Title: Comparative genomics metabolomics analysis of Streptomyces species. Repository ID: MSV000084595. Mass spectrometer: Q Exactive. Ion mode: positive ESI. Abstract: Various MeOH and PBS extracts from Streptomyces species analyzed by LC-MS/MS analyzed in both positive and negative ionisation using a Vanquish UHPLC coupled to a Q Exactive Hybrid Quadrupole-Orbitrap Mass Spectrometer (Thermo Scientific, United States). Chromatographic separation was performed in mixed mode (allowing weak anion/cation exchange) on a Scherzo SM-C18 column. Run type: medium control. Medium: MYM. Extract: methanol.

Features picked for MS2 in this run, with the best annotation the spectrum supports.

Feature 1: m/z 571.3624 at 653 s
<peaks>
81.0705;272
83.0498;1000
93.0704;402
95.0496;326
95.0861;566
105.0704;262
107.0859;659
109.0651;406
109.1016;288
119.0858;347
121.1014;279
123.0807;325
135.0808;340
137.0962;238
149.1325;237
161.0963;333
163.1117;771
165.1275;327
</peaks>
Likely formula C34H50O7 ([M+H]+, ion C34H51O7+).
Ranked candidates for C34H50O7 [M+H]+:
19% carbenoxolone, CC1(C(=O)O)CCC2(C)CCC3(C)C(=CC(=O)C4C5(C)CCC(OC(=O)CCC(=O)O)C(C)(C)C5CCC43C)C2C1
81% none of these
Peak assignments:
165.1275: C11H17O+
163.1117: C11H15O+
161.0963: C11H13O+
149.1325: C11H17+
137.0962: C9H13O+
135.0808: C9H11O+
123.0807: C8H11O+
121.1014: C9H13+
119.0858: C9H11+
109.1016: C8H13+
109.0651: C7H9O+
107.0859: C8H11+
105.0704: C8H9+
95.0861: C7H11+
95.0496: C6H7O+
93.0704: C7H9+
83.0498: C5H7O+
81.0705: C6H9+

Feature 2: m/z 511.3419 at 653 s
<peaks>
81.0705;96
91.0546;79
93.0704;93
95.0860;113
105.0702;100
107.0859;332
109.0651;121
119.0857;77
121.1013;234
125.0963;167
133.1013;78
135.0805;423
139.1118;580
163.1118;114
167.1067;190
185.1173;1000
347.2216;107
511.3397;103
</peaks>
Composition C32H47O5+; not identified further.
Peak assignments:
511.3397: C32H47O5+ (precursor)
347.2216: C21H31O4+ loss of C11H16O
185.1173: C10H17O3+
167.1067: C10H15O2+
163.1118: C11H15O+
139.1118: C9H15O+
135.0805: C9H11O+
133.1013: C10H13+
125.0963: C8H13O+
121.1013: C9H13+
119.0857: C9H11+
109.0651: C7H9O+
107.0859: C8H11+
105.0702: C8H9+
95.0860: C7H11+
93.0704: C7H9+
91.0546: C7H7+
81.0705: C6H9+

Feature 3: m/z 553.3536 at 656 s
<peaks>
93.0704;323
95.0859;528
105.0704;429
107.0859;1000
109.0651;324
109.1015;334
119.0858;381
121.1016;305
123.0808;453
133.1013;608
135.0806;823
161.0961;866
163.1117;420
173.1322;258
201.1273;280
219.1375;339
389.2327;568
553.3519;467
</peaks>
Composition C34H49O6+; not identified further.
Peak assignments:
553.3519: C34H49O6+ (precursor)
389.2327: C23H33O5+ loss of C11H16O
219.1375: C14H19O2+
201.1273: C14H17O+
173.1322: C13H17+
163.1117: C11H15O+
161.0961: C11H13O+
135.0806: C9H11O+
133.1013: C10H13+
123.0808: C8H11O+
121.1016: C9H13+
119.0858: C9H11+
109.1015: C8H13+
109.0651: C7H9O+
107.0859: C8H11+
105.0704: C8H9+
95.0859: C7H11+
93.0704: C7H9+

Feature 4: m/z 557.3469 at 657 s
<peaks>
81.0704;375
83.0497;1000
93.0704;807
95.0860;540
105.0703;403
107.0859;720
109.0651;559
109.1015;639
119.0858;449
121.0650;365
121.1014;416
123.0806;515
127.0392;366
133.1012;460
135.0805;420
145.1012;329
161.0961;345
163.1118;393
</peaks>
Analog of Alisol C monoacetate (CC(=O)OC(CC(C)C1=C2CC(O)C3C4(C)CCC(=O)C(C)(C)C4CCC3(C)C2(C)CC1=O)C1OC1(C)C); mass difference +27.9949, +CO. Ion C33H49O7+, neutral C33H48O7. The formula is firmer than the structure.
Peak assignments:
163.1118: C11H15O+
161.0961: C11H13O+
145.1012: C11H13+
135.0805: C9H11O+
133.1012: C10H13+
127.0392: C6H7O3+
123.0806: C8H11O+
121.1014: C9H13+
121.0650: C8H9O+
119.0858: C9H11+
109.1015: C8H13+
109.0651: C7H9O+
107.0859: C8H11+
105.0703: C8H9+
95.0860: C7H11+
93.0704: C7H9+
83.0497: C5H7O+
81.0704: C6H9+

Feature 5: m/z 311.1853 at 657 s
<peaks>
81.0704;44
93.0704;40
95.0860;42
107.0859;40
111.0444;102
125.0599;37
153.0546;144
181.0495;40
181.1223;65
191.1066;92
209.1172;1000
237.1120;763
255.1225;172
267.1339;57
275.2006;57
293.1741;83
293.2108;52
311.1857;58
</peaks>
Ion formula probably C17H27O5+.
Peak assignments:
311.1857: C17H27O5+ (precursor)
255.1225: C13H19O5+ loss of C4H8
237.1120: C13H17O4+ loss of C4H10O
209.1172: C12H17O3+ loss of C5H10O2
191.1066: C12H15O2+ loss of C5H12O3
181.1223: C11H17O2+ loss of C6H10O3
181.0495: C9H9O4+ loss of C8H18O
153.0546: C8H9O3+ loss of C9H18O2
111.0444: C6H7O2+
95.0860: C7H11+
81.0704: C6H9+

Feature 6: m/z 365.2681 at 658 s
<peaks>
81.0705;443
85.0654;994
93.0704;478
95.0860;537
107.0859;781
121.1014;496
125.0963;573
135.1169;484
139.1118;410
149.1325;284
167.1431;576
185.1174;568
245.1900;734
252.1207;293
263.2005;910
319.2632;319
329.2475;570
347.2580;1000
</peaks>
Composition C22H37O4+; not identified further.
Peak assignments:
347.2580: C22H35O3+ loss of H2O
329.2475: C22H33O2+ loss of 2 H2O
319.2632: C21H35O2+ loss of CH2O2
263.2005: C17H27O2+ loss of C5H10O2
245.1900: C17H25O+ loss of C5H12O3
185.1174: C10H17O3+ loss of C12H20O
167.1431: C11H19O+ loss of C11H18O3
149.1325: C11H17+
139.1118: C9H15O+
135.1169: C10H15+
125.0963: C8H13O+
121.1014: C9H13+
107.0859: C8H11+
95.0860: C7H11+
93.0704: C7H9+
85.0654: C5H9O+
81.0705: C6H9+

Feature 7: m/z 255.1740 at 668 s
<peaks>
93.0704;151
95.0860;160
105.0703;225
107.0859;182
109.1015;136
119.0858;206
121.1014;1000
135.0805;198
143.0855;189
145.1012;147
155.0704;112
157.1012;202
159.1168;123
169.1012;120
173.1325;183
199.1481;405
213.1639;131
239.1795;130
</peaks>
Ion formula probably C18H23O+. This ion alone may not settle the call.
Peak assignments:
213.1639: C16H21+ loss of C2H2O
199.1481: C15H19+ loss of C3H4O
173.1325: C13H17+ loss of C5H6O
169.1012: C13H13+ loss of C5H10O
159.1168: C12H15+ loss of C6H8O
157.1012: C12H13+ loss of C6H10O
145.1012: C11H13+ loss of C7H10O
143.0855: C11H11+ loss of C7H12O
135.0805: C9H11O+ loss of C9H12
121.1014: C9H13+ loss of C9H10O
119.0858: C9H11+ loss of C9H12O
109.1015: C8H13+ loss of C10H10O
107.0859: C8H11+ loss of C10H12O
105.0703: C8H9+ loss of C10H14O
95.0860: C7H11+ loss of C11H12O
93.0704: C7H9+ loss of C11H14O

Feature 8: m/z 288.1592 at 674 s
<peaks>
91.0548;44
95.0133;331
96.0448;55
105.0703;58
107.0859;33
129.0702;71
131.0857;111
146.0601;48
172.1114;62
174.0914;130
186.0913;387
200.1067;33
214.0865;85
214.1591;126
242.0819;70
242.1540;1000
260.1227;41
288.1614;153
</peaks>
Composition C17H22NO3+; not identified further.
Peak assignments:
288.1614: C17H22NO3+ (precursor)
242.1540: C16H20NO+ loss of CH2O2
214.1591: C15H20N+ loss of C2H2O3
214.0865: C13H12NO2+ loss of C4H10O
186.0913: C12H12NO+ loss of C5H10O2
174.0914: C11H12NO+ loss of C6H10O2
172.1114: C12H14N+ loss of C5H8O3
146.0601: C9H8NO+ loss of C8H14O2
131.0857: C10H11+ loss of C7H11NO3
129.0702: C10H9+ loss of C7H13NO3
105.0703: C8H9+ loss of C9H13NO3
96.0448: C5H6NO+ loss of C12H16O2
95.0133: C5H3O2+ loss of C12H19NO
91.0548: C7H7+ loss of C10H15NO3

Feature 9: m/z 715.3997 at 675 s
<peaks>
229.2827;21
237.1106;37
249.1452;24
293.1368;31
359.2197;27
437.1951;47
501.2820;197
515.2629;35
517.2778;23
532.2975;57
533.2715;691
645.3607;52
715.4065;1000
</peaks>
Likely formula C38H60O11 ([M+Na]+, ion C38H60NaO11+).
Peak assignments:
715.4065: C38H60NaO11+ (precursor)
645.3607: C34H54NaO10+ loss of C4H6O
533.2715: C27H42NaO9+ loss of C11H18O2
515.2629: C27H40NaO8+
501.2820: C27H42NaO7+
437.1951: C24H30NaO6+
293.1368: C14H22NaO5+
237.1106: C11H18NaO4+

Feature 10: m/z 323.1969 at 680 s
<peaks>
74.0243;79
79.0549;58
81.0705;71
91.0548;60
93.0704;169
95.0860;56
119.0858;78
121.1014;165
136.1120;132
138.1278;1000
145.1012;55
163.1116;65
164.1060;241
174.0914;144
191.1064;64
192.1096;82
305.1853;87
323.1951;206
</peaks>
Ion formula probably C17H27N2O4+.
Peak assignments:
323.1951: C17H27N2O4+ (precursor)
191.1064: C12H15O2+ loss of C5H12N2O2
174.0914: C11H12NO+ loss of C6H15NO3
163.1116: C11H15O+ loss of C6H12N2O3
145.1012: C11H13+ loss of C6H14N2O4
138.1278: C9H16N+ loss of C8H11NO4
136.1120: C9H14N+ loss of C8H13NO4
121.1014: C9H13+
119.0858: C9H11+
95.0860: C7H11+
93.0704: C7H9+
91.0548: C7H7+
81.0705: C6H9+
79.0549: C6H7+
74.0243: C2H4NO2+

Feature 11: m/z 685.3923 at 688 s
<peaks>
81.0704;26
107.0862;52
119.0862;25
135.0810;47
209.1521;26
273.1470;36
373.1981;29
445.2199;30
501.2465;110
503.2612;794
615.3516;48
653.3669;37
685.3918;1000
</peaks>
Likely formula C37H58O10 ([M+Na]+, ion C37H58NaO10+).
Peak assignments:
685.3918: C37H58NaO10+ (precursor)
653.3669: C36H54NaO9+ loss of CH4O
503.2612: C26H40NaO8+ loss of C11H18O2
501.2465: C26H38NaO8+ loss of C11H20O2
273.1470: C15H22NaO3+
135.0810: C9H11O+
107.0862: C8H11+

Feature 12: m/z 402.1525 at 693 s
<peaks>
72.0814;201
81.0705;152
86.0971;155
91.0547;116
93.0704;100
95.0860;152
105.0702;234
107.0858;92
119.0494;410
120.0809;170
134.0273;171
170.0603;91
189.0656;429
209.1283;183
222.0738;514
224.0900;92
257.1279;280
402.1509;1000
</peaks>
Composition C19H25NNaO7+; not identified further. This ion alone may not settle the call.
Peak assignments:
402.1509: C19H25NNaO7+ (precursor)
224.0900: C9H15NNaO4+ loss of C10H10O3
222.0738: C9H13NNaO4+ loss of C10H12O3
170.0603: C11H8NO+
120.0809: C8H10N+
119.0494: C8H7O+
107.0858: C8H11+
105.0702: C8H9+
95.0860: C7H11+
93.0704: C7H9+
91.0547: C7H7+
86.0971: C5H12N+
81.0705: C6H9+
72.0814: C4H10N+

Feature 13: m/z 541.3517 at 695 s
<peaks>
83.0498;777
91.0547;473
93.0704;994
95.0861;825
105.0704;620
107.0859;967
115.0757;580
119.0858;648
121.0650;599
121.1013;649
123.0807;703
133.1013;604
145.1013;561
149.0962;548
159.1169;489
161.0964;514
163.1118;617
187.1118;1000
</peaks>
Level 3: related to the [M+H-2H2O]+ ion of Cucurbitacin IIb, CC(C)(O)CCC(=O)C(C)(O)C1C(O)CC2(C)C3CC=C4C(CC(O)C(O)C4(C)C)C3(C)C(=O)CC12C, with +C3H4O (+56.0262 Da). That gives C33H49O6+. Treat the relationship as a lead only.
Peak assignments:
187.1118: C13H15O+
163.1118: C11H15O+
161.0964: C11H13O+
159.1169: C12H15+
149.0962: C10H13O+
145.1013: C11H13+
133.1013: C10H13+
123.0807: C8H11O+
121.1013: C9H13+
121.0650: C8H9O+
119.0858: C9H11+
107.0859: C8H11+
105.0704: C8H9+
95.0861: C7H11+
93.0704: C7H9+
91.0547: C7H7+
83.0498: C5H7O+

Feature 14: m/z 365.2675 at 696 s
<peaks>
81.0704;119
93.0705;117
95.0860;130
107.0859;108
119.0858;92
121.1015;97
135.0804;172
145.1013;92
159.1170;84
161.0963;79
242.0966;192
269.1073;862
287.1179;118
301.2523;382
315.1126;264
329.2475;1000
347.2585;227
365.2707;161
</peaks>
Composition C22H37O4+; not identified further.
Peak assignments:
365.2707: C22H37O4+ (precursor)
347.2585: C22H35O3+ loss of H2O
329.2475: C22H33O2+ loss of 2 H2O
301.2523: C21H33O+ loss of CH2O2 + H2O
161.0963: C11H13O+
159.1170: C12H15+
145.1013: C11H13+
135.0804: C9H11O+
121.1015: C9H13+
119.0858: C9H11+
107.0859: C8H11+
95.0860: C7H11+
93.0705: C7H9+
81.0704: C6H9+

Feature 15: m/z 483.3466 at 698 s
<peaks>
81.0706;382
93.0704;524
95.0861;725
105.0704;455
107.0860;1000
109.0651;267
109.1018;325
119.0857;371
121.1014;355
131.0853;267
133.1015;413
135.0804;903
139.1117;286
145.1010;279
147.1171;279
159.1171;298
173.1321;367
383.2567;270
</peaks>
Composition C31H47O4+; not identified further.
Peak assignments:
173.1321: C13H17+
159.1171: C12H15+
147.1171: C11H15+
145.1010: C11H13+
139.1117: C9H15O+
135.0804: C9H11O+
133.1015: C10H13+
131.0853: C10H11+
121.1014: C9H13+
119.0857: C9H11+
109.1018: C8H13+
109.0651: C7H9O+
107.0860: C8H11+
105.0704: C8H9+
95.0861: C7H11+
93.0704: C7H9+
81.0706: C6H9+

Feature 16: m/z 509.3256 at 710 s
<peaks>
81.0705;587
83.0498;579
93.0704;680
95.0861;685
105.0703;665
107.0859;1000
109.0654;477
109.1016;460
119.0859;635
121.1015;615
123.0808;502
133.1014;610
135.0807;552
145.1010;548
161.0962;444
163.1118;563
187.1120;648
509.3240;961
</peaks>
Ion formula probably C32H45O5+.
Peak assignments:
509.3240: C32H45O5+ (precursor)
187.1120: C13H15O+
163.1118: C11H15O+
161.0962: C11H13O+
145.1010: C11H13+
135.0807: C9H11O+
133.1014: C10H13+
123.0808: C8H11O+
121.1015: C9H13+
119.0859: C9H11+
109.1016: C8H13+
109.0654: C7H9O+
107.0859: C8H11+
105.0703: C8H9+
95.0861: C7H11+
93.0704: C7H9+
83.0498: C5H7O+
81.0705: C6H9+

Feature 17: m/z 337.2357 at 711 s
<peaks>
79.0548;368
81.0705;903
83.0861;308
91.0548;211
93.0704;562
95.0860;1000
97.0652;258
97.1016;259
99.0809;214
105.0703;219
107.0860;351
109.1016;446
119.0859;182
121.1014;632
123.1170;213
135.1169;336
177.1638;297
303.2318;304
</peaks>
Composition C20H33O4+; not identified further.
Peak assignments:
177.1638: C13H21+ loss of C7H12O4
135.1169: C10H15+
123.1170: C9H15+
121.1014: C9H13+
119.0859: C9H11+
109.1016: C8H13+
107.0860: C8H11+
105.0703: C8H9+
99.0809: C6H11O+
97.1016: C7H13+
97.0652: C6H9O+
95.0860: C7H11+
93.0704: C7H9+
91.0548: C7H7+
83.0861: C6H11+
81.0705: C6H9+
79.0548: C6H7+

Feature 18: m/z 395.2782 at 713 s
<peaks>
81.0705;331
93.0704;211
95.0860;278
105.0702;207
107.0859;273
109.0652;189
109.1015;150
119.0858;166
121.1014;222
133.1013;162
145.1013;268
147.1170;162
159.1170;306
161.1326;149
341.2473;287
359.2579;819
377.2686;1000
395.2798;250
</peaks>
Ion formula probably C23H39O5+.
Peak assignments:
395.2798: C23H39O5+ (precursor)
377.2686: C23H37O4+ loss of H2O
359.2579: C23H35O3+ loss of 2 H2O
341.2473: C23H33O2+ loss of 3 H2O
161.1326: C12H17+
159.1170: C12H15+
147.1170: C11H15+
145.1013: C11H13+
133.1013: C10H13+
121.1014: C9H13+
119.0858: C9H11+
109.1015: C8H13+
109.0652: C7H9O+
107.0859: C8H11+
105.0702: C8H9+
95.0860: C7H11+
93.0704: C7H9+
81.0705: C6H9+

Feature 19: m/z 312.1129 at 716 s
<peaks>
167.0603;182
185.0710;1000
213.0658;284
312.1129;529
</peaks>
Likely formula C20H13N3O ([M+H]+, ion C20H14N3O+).
Ranked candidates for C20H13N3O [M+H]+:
16% (1H-Indol-3-yl)(9H-pyrido[3,4-b]indol-1-yl)methanone, O=C(c1c[nH]c2ccccc12)c1nccc2c1[nH]c1ccccc12
10% Marinoquinoline F, O=C(c1c[nH]c2ccccc12)c1nc2ccccc2c2cc[nH]c12
74% none of these
Peak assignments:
312.1129: C20H14N3O+ (precursor)
185.0710: C11H9N2O+ loss of C9H5N
167.0603: C11H7N2+ loss of C9H7NO

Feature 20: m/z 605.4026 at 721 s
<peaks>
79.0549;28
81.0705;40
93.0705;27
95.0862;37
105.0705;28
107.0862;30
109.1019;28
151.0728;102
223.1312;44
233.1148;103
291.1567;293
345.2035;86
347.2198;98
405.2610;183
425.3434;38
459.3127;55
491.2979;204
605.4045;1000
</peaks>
Likely formula C33H58O8 ([M+Na]+, ion C33H58NaO8+).
Peak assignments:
605.4045: C33H58NaO8+ (precursor)
491.2979: C26H44NaO7+ loss of C7H14O
405.2610: C22H38NaO5+
347.2198: C19H32NaO4+
345.2035: C19H30NaO4+
291.1567: C15H24NaO4+
233.1148: C12H18NaO3+
223.1312: C11H20NaO3+
151.0728: C7H12NaO2+
109.1019: C8H13+
107.0862: C8H11+
105.0705: C8H9+
95.0862: C7H11+
93.0705: C7H9+
81.0705: C6H9+
79.0549: C6H7+

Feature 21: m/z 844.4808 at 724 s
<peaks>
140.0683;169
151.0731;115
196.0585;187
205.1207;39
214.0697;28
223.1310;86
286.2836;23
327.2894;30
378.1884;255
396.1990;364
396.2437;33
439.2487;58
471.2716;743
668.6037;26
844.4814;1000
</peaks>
Likely formula C44H71NO13 ([M+Na]+, ion C44H71NNaO13+). Likely class: Macrolides and analogues.
Peak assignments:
844.4814: C44H71NNaO13+ (precursor)
471.2716: C26H40NaO6+
439.2487: C27H35O5+
396.1990: C18H31NNaO7+
378.1884: C18H29NNaO6+
327.2894: C20H39O3+
223.1310: C11H20NaO3+
205.1207: C11H18NaO2+
196.0585: C7H11NNaO4+
151.0731: C7H12NaO2+
140.0683: C5H11NNaO2+

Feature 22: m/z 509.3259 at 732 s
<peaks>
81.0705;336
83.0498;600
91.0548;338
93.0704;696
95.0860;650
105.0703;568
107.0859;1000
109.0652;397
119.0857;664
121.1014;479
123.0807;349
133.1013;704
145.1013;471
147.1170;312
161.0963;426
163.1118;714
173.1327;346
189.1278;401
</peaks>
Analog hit: a known compound | C#CCOC(=O)C1(C)CCC2(C)CCC3(C)C(=C2C1)CC(=O)C1C2(C)CCC(OC(C)=O)C(C)(C)C2CCC13C | [M+H]+ | delta -42.0470 | -C3H6. Formula C32H44O5, [M+H]+. Treat the relationship as a lead only.
Peak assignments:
173.1327: C13H17+
161.0963: C11H13O+
147.1170: C11H15+
145.1013: C11H13+
133.1013: C10H13+
123.0807: C8H11O+
121.1014: C9H13+
119.0857: C9H11+
109.0652: C7H9O+
107.0859: C8H11+
105.0703: C8H9+
95.0860: C7H11+
93.0704: C7H9+
91.0548: C7H7+
83.0498: C5H7O+
81.0705: C6H9+

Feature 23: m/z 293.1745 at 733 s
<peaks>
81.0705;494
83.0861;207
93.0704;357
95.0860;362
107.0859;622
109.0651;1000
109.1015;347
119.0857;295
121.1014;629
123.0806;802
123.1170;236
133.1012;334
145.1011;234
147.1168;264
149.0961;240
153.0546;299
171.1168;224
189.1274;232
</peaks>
Composition C17H25O4+; not identified further.
Peak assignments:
189.1274: C13H17O+ loss of C4H8O3
171.1168: C13H15+ loss of C4H10O4
153.0546: C8H9O3+ loss of C9H16O
149.0961: C10H13O+ loss of C7H12O3
147.1168: C11H15+ loss of C6H10O4
145.1011: C11H13+ loss of C6H12O4
133.1012: C10H13+ loss of C7H12O4
123.1170: C9H15+ loss of C8H10O4
123.0806: C8H11O+ loss of C9H14O3
121.1014: C9H13+ loss of C8H12O4
119.0857: C9H11+ loss of C8H14O4
109.1015: C8H13+ loss of C9H12O4
109.0651: C7H9O+ loss of C10H16O3
107.0859: C8H11+ loss of C9H14O4
95.0860: C7H11+ loss of C10H14O4
93.0704: C7H9+
83.0861: C6H11+
81.0705: C6H9+

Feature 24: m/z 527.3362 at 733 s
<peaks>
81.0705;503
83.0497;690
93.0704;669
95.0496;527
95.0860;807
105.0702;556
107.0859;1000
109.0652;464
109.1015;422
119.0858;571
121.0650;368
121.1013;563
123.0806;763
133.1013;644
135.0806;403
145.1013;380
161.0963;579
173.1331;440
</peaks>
Ion formula probably C32H47O6+.
Peak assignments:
173.1331: C13H17+
161.0963: C11H13O+
145.1013: C11H13+
135.0806: C9H11O+
133.1013: C10H13+
123.0806: C8H11O+
121.1013: C9H13+
121.0650: C8H9O+
119.0858: C9H11+
109.1015: C8H13+
109.0652: C7H9O+
107.0859: C8H11+
105.0702: C8H9+
95.0860: C7H11+
95.0496: C6H7O+
93.0704: C7H9+
83.0497: C5H7O+
81.0705: C6H9+

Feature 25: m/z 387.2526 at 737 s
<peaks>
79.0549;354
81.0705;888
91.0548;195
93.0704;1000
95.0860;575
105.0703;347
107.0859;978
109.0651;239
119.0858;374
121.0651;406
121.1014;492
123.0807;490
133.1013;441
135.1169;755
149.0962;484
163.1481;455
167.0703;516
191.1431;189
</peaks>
Composition C24H35O4+; not identified further.
Peak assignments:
191.1431: C13H19O+ loss of C11H16O3
167.0703: C9H11O3+
163.1481: C12H19+
149.0962: C10H13O+
135.1169: C10H15+
133.1013: C10H13+
123.0807: C8H11O+
121.1014: C9H13+
121.0651: C8H9O+
119.0858: C9H11+
109.0651: C7H9O+
107.0859: C8H11+
105.0703: C8H9+
95.0860: C7H11+
93.0704: C7H9+
91.0548: C7H7+
81.0705: C6H9+
79.0549: C6H7+

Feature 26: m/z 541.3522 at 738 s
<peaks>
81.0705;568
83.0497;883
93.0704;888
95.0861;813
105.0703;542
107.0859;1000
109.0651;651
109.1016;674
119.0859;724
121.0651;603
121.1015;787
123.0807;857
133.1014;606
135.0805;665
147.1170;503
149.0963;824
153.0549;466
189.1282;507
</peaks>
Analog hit: Cucurbitacin IIb | CC(C)(O)CCC(=O)C(C)(O)C1C(O)CC2(C)C3CC=C4C(CC(O)C(O)C4(C)C)C3(C)C(=O)CC12C | [M+H-2H2O]+ | delta +56.0262 | +C3H4O. That gives C33H49O6+. The scaffold is a hypothesis.
Peak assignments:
189.1282: C13H17O+
149.0963: C10H13O+
147.1170: C11H15+
135.0805: C9H11O+
133.1014: C10H13+
123.0807: C8H11O+
121.1015: C9H13+
121.0651: C8H9O+
119.0859: C9H11+
109.1016: C8H13+
109.0651: C7H9O+
107.0859: C8H11+
105.0703: C8H9+
95.0861: C7H11+
93.0704: C7H9+
83.0497: C5H7O+
81.0705: C6H9+

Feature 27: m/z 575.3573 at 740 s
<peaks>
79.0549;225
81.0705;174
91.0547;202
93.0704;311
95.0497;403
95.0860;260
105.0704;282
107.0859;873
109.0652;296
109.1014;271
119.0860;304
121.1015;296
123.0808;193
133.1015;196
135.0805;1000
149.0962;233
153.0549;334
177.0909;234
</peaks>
Ion formula probably C33H51O8+.
Peak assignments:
177.0909: C11H13O2+
153.0549: C8H9O3+
149.0962: C10H13O+
135.0805: C9H11O+
133.1015: C10H13+
123.0808: C8H11O+
121.1015: C9H13+
119.0860: C9H11+
109.1014: C8H13+
109.0652: C7H9O+
107.0859: C8H11+
105.0704: C8H9+
95.0860: C7H11+
95.0497: C6H7O+
93.0704: C7H9+
91.0547: C7H7+
81.0705: C6H9+
79.0549: C6H7+

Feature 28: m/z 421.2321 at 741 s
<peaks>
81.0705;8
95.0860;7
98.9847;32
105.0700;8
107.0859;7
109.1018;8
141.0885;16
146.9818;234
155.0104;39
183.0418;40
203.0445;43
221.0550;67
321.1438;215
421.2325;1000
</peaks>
Likely formula C18H39O7P ([M+Na]+, ion C18H39NaO7P+). Likely class: Organic phosphoric acids and derivatives.
Ranked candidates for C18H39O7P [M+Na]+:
17% Tri(butoxyethyl)phosphate, CCCCOCCOP(=O)(OCCOCCCC)OCCOCCCC
83% none of these
Peak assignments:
421.2325: C18H39NaO7P+ (precursor)
321.1438: C12H27NaO6P+ loss of C6H12O
221.0550: C6H15NaO5P+
203.0445: C6H13NaO4P+
146.9818: C2H5NaO4P+
141.0885: C6H14NaO2+

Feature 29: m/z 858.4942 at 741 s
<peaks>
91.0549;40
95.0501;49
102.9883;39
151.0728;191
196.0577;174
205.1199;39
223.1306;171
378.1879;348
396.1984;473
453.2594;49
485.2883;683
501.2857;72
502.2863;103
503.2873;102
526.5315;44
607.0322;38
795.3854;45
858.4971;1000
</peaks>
Likely formula C45H73NO13 ([M+Na]+, ion C45H73NNaO13+). Likely class: Macrolides and analogues.
Ranked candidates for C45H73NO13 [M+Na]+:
15% CC=CC1OC(O)(C(C)C(O)C(C)C2OC(=O)C(OC)=CC(C)=CC(C)C(O)C(CC)CC(C)CC(C)=CC=CC2O)CC(OC2CC(O)C(OC(N)=O)C(C)O2)C1C (in silico)
7% CC=CC1OC(C(C)C(O)C(C)C2OC(=O)C(OC)=CC(C)=CC(C)C(O)C(C)C(O)C(C)CC(C)=CC=CC2OC)CC(OC2CC(O)C(OC(N)=O)C(C)O2)C1C
78% none of these
Peak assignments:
858.4971: C45H73NNaO13+ (precursor)
503.2873: C25H43O10+
502.2863: C21H44NO12+
501.2857: C29H41O7+
485.2883: C27H42NaO6+
453.2594: C35H33+
223.1306: C11H20NaO3+
205.1199: C11H18NaO2+
196.0577: C7H11NNaO4+
151.0728: C7H12NaO2+
95.0501: C6H7O+
91.0549: C7H7+
